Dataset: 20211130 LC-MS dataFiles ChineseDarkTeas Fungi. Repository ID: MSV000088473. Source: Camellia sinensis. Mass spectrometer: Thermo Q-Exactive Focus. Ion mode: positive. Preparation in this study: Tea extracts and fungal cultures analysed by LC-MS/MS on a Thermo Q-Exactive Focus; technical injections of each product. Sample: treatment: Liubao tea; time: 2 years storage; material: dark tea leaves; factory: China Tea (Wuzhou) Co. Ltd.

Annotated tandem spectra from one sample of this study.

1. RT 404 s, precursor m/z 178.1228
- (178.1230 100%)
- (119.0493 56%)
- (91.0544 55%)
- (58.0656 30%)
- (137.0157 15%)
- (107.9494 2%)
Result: Likely formula C11H15NO ([M+H]+, ion C11H16NO+). Estimated probability 0.94.
Peaks:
- m/z 178.1230 precursor
- m/z 119.0493 C8H7O+
- m/z 91.0544 C7H7+
- m/z 58.0656 C3H8N+

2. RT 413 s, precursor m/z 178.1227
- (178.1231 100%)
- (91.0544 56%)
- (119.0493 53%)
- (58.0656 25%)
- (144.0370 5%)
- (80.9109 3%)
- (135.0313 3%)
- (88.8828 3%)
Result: Ion formula C11H16NO+; adduct and structure open. Estimated probability 1.00.
Peaks:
- m/z 178.1231 precursor
- m/z 119.0493 C8H7O+
- m/z 91.0544 C7H7+
- m/z 58.0656 C3H8N+
Chance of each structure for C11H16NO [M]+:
- (3-formylphenyl)methyl-trimethylazanium, C[N+](C)(C)Cc1cccc(C=O)c1, p=0.34
- (2-formylphenyl)methyl-trimethylazanium, C[N+](C)(C)Cc1ccccc1C=O, p=0.27
- trimethyl(phenacyl)azanium, C[N+](C)(C)CC(=O)c1ccccc1, p=0.16
- (4-formylphenyl)methyl-trimethylazanium, C[N+](C)(C)Cc1ccc(C=O)cc1, p=0.04
- other, p=0.19

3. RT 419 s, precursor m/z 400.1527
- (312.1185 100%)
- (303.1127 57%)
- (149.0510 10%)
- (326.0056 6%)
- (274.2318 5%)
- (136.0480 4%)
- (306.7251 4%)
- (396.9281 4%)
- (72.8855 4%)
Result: Not annotated.

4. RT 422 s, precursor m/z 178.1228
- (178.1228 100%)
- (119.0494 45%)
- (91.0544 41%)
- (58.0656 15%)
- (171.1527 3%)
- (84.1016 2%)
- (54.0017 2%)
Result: Ion formula C11H16NO+; adduct and structure open. Estimated probability 1.00.
Peaks:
- m/z 178.1228 precursor
- m/z 119.0494 C8H7O+
- m/z 91.0544 C7H7+
- m/z 58.0656 C3H8N+
Chance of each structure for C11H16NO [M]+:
- (3-formylphenyl)methyl-trimethylazanium, C[N+](C)(C)Cc1cccc(C=O)c1, p=0.34
- (2-formylphenyl)methyl-trimethylazanium, C[N+](C)(C)Cc1ccccc1C=O, p=0.27
- trimethyl(phenacyl)azanium, C[N+](C)(C)CC(=O)c1ccccc1, p=0.16
- (4-formylphenyl)methyl-trimethylazanium, C[N+](C)(C)Cc1ccc(C=O)cc1, p=0.04
- other, p=0.19

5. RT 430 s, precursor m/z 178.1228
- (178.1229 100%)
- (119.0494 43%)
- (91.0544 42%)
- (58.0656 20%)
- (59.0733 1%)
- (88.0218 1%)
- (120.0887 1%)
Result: Ion formula C11H16NO+; adduct and structure open. Class: Benzene and substituted derivatives. Estimated probability 1.00.
Peaks:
- m/z 178.1229 precursor
- m/z 119.0494 C8H7O+
- m/z 91.0544 C7H7+
- m/z 58.0656 C3H8N+
Chance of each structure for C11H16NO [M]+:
- (3-formylphenyl)methyl-trimethylazanium, C[N+](C)(C)Cc1cccc(C=O)c1, p=0.34
- (2-formylphenyl)methyl-trimethylazanium, C[N+](C)(C)Cc1ccccc1C=O, p=0.27
- trimethyl(phenacyl)azanium, C[N+](C)(C)CC(=O)c1ccccc1, p=0.16
- (4-formylphenyl)methyl-trimethylazanium, C[N+](C)(C)Cc1ccc(C=O)cc1, p=0.04
- other, p=0.19

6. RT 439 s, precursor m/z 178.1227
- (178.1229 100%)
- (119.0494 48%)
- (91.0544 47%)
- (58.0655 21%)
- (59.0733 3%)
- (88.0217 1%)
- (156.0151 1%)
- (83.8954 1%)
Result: Ion formula C11H16NO+; adduct and structure open. Class: Benzene and substituted derivatives. Estimated probability 1.00.
Peaks:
- m/z 178.1229 precursor
- m/z 119.0494 C8H7O+
- m/z 91.0544 C7H7+
- m/z 58.0655 C3H8N+
Chance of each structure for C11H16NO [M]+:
- (3-formylphenyl)methyl-trimethylazanium, C[N+](C)(C)Cc1cccc(C=O)c1, p=0.34
- (2-formylphenyl)methyl-trimethylazanium, C[N+](C)(C)Cc1ccccc1C=O, p=0.27
- trimethyl(phenacyl)azanium, C[N+](C)(C)CC(=O)c1ccccc1, p=0.16
- (4-formylphenyl)methyl-trimethylazanium, C[N+](C)(C)Cc1ccc(C=O)cc1, p=0.04
- other, p=0.19

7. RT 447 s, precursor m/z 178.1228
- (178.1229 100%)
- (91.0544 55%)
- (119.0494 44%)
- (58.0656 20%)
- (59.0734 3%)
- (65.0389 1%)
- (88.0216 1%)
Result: Ion formula C11H16NO+; adduct and structure open. Estimated probability 1.00.
Peaks:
- m/z 178.1229 precursor
- m/z 119.0494 C8H7O+
- m/z 91.0544 C7H7+
- m/z 58.0656 C3H8N+
Chance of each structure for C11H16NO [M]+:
- (3-formylphenyl)methyl-trimethylazanium, C[N+](C)(C)Cc1cccc(C=O)c1, p=0.34
- (2-formylphenyl)methyl-trimethylazanium, C[N+](C)(C)Cc1ccccc1C=O, p=0.27
- trimethyl(phenacyl)azanium, C[N+](C)(C)CC(=O)c1ccccc1, p=0.16
- (4-formylphenyl)methyl-trimethylazanium, C[N+](C)(C)Cc1ccc(C=O)cc1, p=0.04
- other, p=0.19

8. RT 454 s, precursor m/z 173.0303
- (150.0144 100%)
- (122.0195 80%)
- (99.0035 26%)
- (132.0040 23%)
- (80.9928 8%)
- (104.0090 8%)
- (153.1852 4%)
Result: Unassigned.

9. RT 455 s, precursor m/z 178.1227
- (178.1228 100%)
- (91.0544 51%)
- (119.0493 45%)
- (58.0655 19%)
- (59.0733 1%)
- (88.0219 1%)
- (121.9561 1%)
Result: Ion formula C11H16NO+; adduct and structure open. Class: Benzene and substituted derivatives. Estimated probability 1.00.
Peaks:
- m/z 178.1228 precursor
- m/z 119.0493 C8H7O+
- m/z 91.0544 C7H7+
- m/z 58.0655 C3H8N+
Chance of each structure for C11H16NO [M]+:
- (3-formylphenyl)methyl-trimethylazanium, C[N+](C)(C)Cc1cccc(C=O)c1, p=0.34
- (2-formylphenyl)methyl-trimethylazanium, C[N+](C)(C)Cc1ccccc1C=O, p=0.27
- trimethyl(phenacyl)azanium, C[N+](C)(C)CC(=O)c1ccccc1, p=0.16
- (4-formylphenyl)methyl-trimethylazanium, C[N+](C)(C)Cc1ccc(C=O)cc1, p=0.04
- other, p=0.19

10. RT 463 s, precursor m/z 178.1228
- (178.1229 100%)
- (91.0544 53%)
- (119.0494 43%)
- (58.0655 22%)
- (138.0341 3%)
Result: Ion formula C11H16NO+; adduct and structure open. Estimated probability 1.00.
Peaks:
- m/z 178.1229 precursor
- m/z 119.0494 C8H7O+
- m/z 91.0544 C7H7+
- m/z 58.0655 C3H8N+
Chance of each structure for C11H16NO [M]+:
- (3-formylphenyl)methyl-trimethylazanium, C[N+](C)(C)Cc1cccc(C=O)c1, p=0.34
- (2-formylphenyl)methyl-trimethylazanium, C[N+](C)(C)Cc1ccccc1C=O, p=0.27
- trimethyl(phenacyl)azanium, C[N+](C)(C)CC(=O)c1ccccc1, p=0.16
- (4-formylphenyl)methyl-trimethylazanium, C[N+](C)(C)Cc1ccc(C=O)cc1, p=0.04
- other, p=0.19

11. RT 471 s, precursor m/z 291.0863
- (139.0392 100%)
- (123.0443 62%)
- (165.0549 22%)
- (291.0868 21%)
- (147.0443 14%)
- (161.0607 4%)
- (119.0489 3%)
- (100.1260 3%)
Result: C15H14O6, seen as [M+H]+. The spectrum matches epicatechin, Oc1cc(O)c2c(c1)OC(c1ccc(O)c(O)c1)C(O)C2 (MSI level 2). Class: Phenylpropanoids and polyketides / Flavonoids.
Peaks:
- m/z 291.0868 precursor
- m/z 165.0549 C9H9O3+
- m/z 161.0607 C10H9O2+
- m/z 147.0443 C9H7O2+
- m/z 139.0392 C7H7O3+
- m/z 123.0443 C7H7O2+

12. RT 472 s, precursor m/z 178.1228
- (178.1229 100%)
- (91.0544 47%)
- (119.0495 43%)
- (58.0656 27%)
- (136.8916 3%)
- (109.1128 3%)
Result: Ion formula C11H16NO+; adduct and structure open. Estimated probability 1.00.
Peaks:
- m/z 178.1229 precursor
- m/z 119.0495 C8H7O+
- m/z 91.0544 C7H7+
- m/z 58.0656 C3H8N+
Chance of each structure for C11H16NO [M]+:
- (3-formylphenyl)methyl-trimethylazanium, C[N+](C)(C)Cc1cccc(C=O)c1, p=0.34
- (2-formylphenyl)methyl-trimethylazanium, C[N+](C)(C)Cc1ccccc1C=O, p=0.27
- trimethyl(phenacyl)azanium, C[N+](C)(C)CC(=O)c1ccccc1, p=0.16
- (4-formylphenyl)methyl-trimethylazanium, C[N+](C)(C)Cc1ccc(C=O)cc1, p=0.04
- other, p=0.19
